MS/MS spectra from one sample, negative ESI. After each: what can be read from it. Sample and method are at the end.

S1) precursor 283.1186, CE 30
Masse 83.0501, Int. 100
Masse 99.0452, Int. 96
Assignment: Ion formula C14H19O6-; adduct and structure open. It comes off at 17.5 min.
Annotated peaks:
  m/z 99.0452 C5H7O2-
  m/z 83.0501 C5H7O-

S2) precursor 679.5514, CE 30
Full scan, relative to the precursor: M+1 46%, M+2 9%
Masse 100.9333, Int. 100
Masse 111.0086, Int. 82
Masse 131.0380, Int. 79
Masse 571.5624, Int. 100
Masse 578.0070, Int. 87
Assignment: No confident match or formula. It comes off at 17.5 min.

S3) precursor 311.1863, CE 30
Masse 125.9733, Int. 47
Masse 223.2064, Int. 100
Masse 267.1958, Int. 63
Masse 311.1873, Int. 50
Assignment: Ion formula C17H27O5-; adduct and structure open. It comes off at 17.5 min.
Annotated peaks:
  m/z 311.1873 C17H27O5- (precursor)
  m/z 267.1958 C16H27O3- (CO2 lost)
  m/z 223.2064 C15H27O- (C2O4 lost)

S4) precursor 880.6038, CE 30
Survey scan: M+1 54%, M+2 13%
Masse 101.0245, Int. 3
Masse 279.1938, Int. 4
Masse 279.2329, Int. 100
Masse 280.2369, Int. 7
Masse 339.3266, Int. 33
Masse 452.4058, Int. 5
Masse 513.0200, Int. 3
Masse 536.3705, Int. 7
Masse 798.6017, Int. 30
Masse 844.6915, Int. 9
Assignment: Unassigned. It comes off at 17.5 min.

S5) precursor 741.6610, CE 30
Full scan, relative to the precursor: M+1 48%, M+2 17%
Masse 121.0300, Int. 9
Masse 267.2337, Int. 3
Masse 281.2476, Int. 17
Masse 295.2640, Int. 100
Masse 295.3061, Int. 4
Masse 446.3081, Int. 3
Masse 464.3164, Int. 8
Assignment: No confident match or formula. It comes off at 17.5 min.

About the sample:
Source: Caenorhabditis elegans
Mass spectrometer: Thermo Orbitrap ID-X Tribrid
Sample: time: day 1 adult; material: whole worms (day 1 adults); medium: NGM plates with OP50, 51 mM NaCl; genotype: osm-8(dr170) ptr-23(dr180) double mutant; method: negative mode lipidomics, C18; chromatography: Reversed phase; Thermo Accucore Vanquish C18+ UHPLC (100 x 2.1mm, 1.5um)
Data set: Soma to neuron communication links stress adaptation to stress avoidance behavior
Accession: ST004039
